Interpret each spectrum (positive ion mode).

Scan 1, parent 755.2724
• [81.0337 260] <C5H5O+>
• [85.0285 141] <C4H5O2+>
• [97.0286 124] <C5H5O2+>
• [108.0444 120] <C6H6NO+>
• [109.0285 742] <C6H5O2+>
• [126.0550 357] <C6H8NO2+>
• [127.0391 346] <C6H7O3+>
• [150.0551 799] <C8H8NO2+>
• [168.0657 668] <C8H10NO3+>
• [187.0603 280] <C8H11O5+>
• [205.0710 96] <C8H13O6+>
• [210.0763 999] <C10H12NO4+>
• [228.0872 100] <C10H14NO5+>
• [246.0972 132] <C10H16NO6+>
ID: Tentative composition C30H47N2O20+. Estimated probability 0.55. RT = 3.3 min

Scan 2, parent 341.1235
• [173.0962 451] <C12H13O+ (loss of C4H8O7)>
• [187.1118 389] <C13H15O+ (loss of C3H6O7)>
• [189.0912 463] <C12H13O2+ (loss of C4H8O6)>
• [203.1065 429] <C13H15O2+ (loss of C3H6O6)>
• [213.0916 404] <C14H13O2+ (loss of C2H8O6)>
• [217.0865 417] <C13H13O3+ (loss of C3H8O5)>
• [231.1016 710] <C14H15O3+ (loss of C2H6O5)>
• [249.1107 440]
• [259.0970 609] <C15H15O4+ (loss of CH6O4)>
• [259.1323 397]
• [277.1068 999] <C15H17O5+ (loss of CH2O2 + H2O)>
• [295.1169 489] <C15H19O6+ (loss of CH2O2)>
• [305.1020 531] <C16H17O6+ (loss of 2 H2O)>
• [323.1146 724]
ID: C16H21O8+; most likely C16H20O8 as [M+H]+. No structure assigned. Estimated probability 0.95. RT = 4.0 min

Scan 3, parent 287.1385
• [183.1041 89]
• [186.1277 46] <C13H16N+ (loss of C3H3NO3)>
• [198.0910 102] <C13H12NO+ (loss of C3H7NO2)>
• [198.1278 380] <C14H16N+ (loss of C2H3NO3)>
• [211.0987 82]
• [224.1072 286] <C15H14NO+ (loss of CH5NO2)>
• [226.1230 179] <C15H16NO+ (loss of CH3NO2)>
• [241.1318 81]
• [242.1174 175] <C15H16NO2+ (loss of CH3NO)>
• [243.1494 218] <C15H19N2O+ (loss of CO2)>
• [252.1018 252] <C16H14NO2+ (loss of H2O + NH3)>
• [269.1281 122] <C16H17N2O2+ (loss of H2O)>
• [270.1121 999] <C16H16NO3+ (loss of NH3)>
• [287.1383 743] <precursor>
ID: C16H19N2O3+; most likely C16H18N2O3 as [M+H]+. No structure assigned. Estimated probability 0.91. RT = 4.2 min

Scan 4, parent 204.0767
• [103.0542 100] <C8H7+ (loss of C2H3N3O2)>
• [130.0651 29]
• [158.0714 168] <C9H8N3+ (loss of CH2O2)>
• [160.0870 999] <C9H10N3+ (loss of CO2)>
• [162.0550 58] <C9H8NO2+ (loss of CH2N2)>
• [190.0498 21]
• [204.0784 201] <precursor>
ID: C10H10N3O2+; most likely C10H9N3O2 as [M+H]+. No structure assigned. Estimated probability 0.89. RT = 4.2 min

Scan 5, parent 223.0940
• [97.0648 40] <C6H9O+ (loss of C4H7NaO3)>
• [107.0858 22] <C8H11+ (loss of C2H5NaO4)>
• [109.0649 120] <C7H9O+ (loss of C3H7NaO3)>
• [121.1012 32] <C9H13+ (loss of CH3NaO4)>
• [135.1168 63]
• [145.1013 34]
• [149.0963 32] <C10H13O+ (loss of H3NaO3)>
• [159.1170 52]
• [163.1119 86]
• [177.0911 42]
• [177.1272 55]
• [187.1116 31]
• [205.1220 78]
• [223.0945 999] <precursor>
ID: C10H16NaO4+; most likely C10H16O4 as [M+Na]+. No structure assigned. Estimated probability 0.94. RT = 4.3 min

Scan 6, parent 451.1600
• [130.0501 436]
• [227.1069 245] <C15H15O2+>
• [295.1323 238] <C19H19O3+ (loss of C3H8O7)>
• [323.1276 250] <C20H19O4+ (loss of C2H8O6)>
• [327.1224 278] <C19H19O5+ (loss of C3H8O5)>
• [341.1392 319] <C20H21O5+ (loss of C2H6O5)>
• [359.1501 248] <C20H23O6+ (loss of C2H4O4)>
• [369.1315 416]
• [387.1436 613] <C21H23O7+ (loss of CH2O2 + H2O)>
• [405.1580 262]
• [415.1381 309] <C22H23O8+ (loss of 2 H2O)>
• [433.1488 597] <C22H25O9+ (loss of H2O)>
• [447.3468 267]
• [451.1595 999] <precursor>
ID: Composition C22H27O10+; not identified further. Estimated probability 0.98. RT = 4.4 min

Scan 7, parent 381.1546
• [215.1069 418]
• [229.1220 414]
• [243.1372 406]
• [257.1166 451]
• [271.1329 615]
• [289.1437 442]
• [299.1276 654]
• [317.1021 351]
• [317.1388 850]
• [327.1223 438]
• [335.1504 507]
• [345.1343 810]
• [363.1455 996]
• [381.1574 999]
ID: Unassigned. RT = 4.5 min

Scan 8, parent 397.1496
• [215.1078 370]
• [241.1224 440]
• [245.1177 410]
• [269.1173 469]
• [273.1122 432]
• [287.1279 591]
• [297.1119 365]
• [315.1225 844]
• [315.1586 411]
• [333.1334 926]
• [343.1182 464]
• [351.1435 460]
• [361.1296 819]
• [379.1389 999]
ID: No annotation. RT = 4.6 min

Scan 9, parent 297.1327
• [137.0600 187] <C8H9O2+ (loss of C7H12O4)>
• [159.1170 228] <C12H15+ (loss of C3H6O6)>
• [163.1121 177] <C11H15O+ (loss of C4H6O5)>
• [173.0962 253] <C12H13O+ (loss of C3H8O5)>
• [187.1121 297] <C13H15O+ (loss of C2H6O5)>
• [191.1070 361] <C12H15O2+ (loss of C3H6O4)>
• [205.1227 502] <C13H17O2+ (loss of C2H4O4)>
• [215.1068 324] <C14H15O2+ (loss of CH6O4)>
• [219.1016 170] <C13H15O3+ (loss of C2H6O3)>
• [233.1172 999] <C14H17O3+ (loss of CH2O2 + H2O)>
• [251.1277 735] <C14H19O4+ (loss of CH2O2)>
• [261.1123 346] <C15H17O4+ (loss of 2 H2O)>
• [279.1211 553]
• [297.1327 444] <precursor>
ID: C15H21O6+; most likely C15H20O6 as [M+H]+. No structure assigned. Estimated probability 0.98. RT = 4.6 min

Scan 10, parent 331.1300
• [162.0551 94] <C9H8NO2+ (loss of C8H11NO3)>
• [189.0660 73] <C10H9N2O2+ (loss of C7H10O3)>
• [215.0827 74]
• [229.0982 89] <C13H13N2O2+ (loss of C4H6O3)>
• [243.1148 62]
• [257.0920 128] <C14H13N2O3+ (loss of C3H6O2)>
• [257.1277 97] <C15H17N2O2+ (loss of C2H2O3)>
• [271.1075 116] <C15H15N2O3+ (loss of C2H4O2)>
• [275.1389 85] <C15H19N2O3+ (loss of C2O2)>
• [285.1227 207] <C16H17N2O3+ (loss of CH2O2)>
• [295.1059 72]
• [303.1331 65] <C16H19N2O4+ (loss of CO)>
• [313.1171 368] <C17H17N2O4+ (loss of H2O)>
• [331.1282 999] <precursor>
ID: Composition C17H19N2O5+; not identified further. Estimated probability 0.99. RT = 5.0 min

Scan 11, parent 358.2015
• [86.0965 51] <C5H12N+>
• [148.1122 994] <C10H14N+>
• [199.1804 25]
• [257.1174 37]
• [305.1386 20]
• [323.1128 30]
• [323.1484 25]
• [326.1752 29]
• [358.2013 999] <precursor>
ID: Composition C21H28NO4+; not identified further. Estimated probability 0.99. RT = 5.1 min

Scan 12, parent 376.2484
• [79.0545 8]
• [81.0701 8]
• [136.1122 46] <C9H14N+>
• [164.1072 321] <C10H14NO+>
• [182.1176 140] <C10H16NO2+ (loss of C12H18O2)>
• [358.1679 7]
• [376.2487 999] <precursor>
ID: Composition C22H34NO4+; not identified further. Estimated probability 0.99. RT = 5.2 min

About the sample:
Source given for the study: environmental samples
Acquired on: Q Exactive
Study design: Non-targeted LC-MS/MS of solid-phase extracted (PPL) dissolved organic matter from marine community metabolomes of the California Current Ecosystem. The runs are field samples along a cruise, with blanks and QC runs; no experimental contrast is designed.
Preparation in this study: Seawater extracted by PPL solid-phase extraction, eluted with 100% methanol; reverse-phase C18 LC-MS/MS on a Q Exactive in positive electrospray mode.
Run details: material: seawater dissolved organic matter; latitude and longitude as deposited: 34.85 N, 121.58 W; method: C18 reverse phase, positive ESI, Q Exactive; extract: PPL solid-phase extraction, methanol elution
Dataset: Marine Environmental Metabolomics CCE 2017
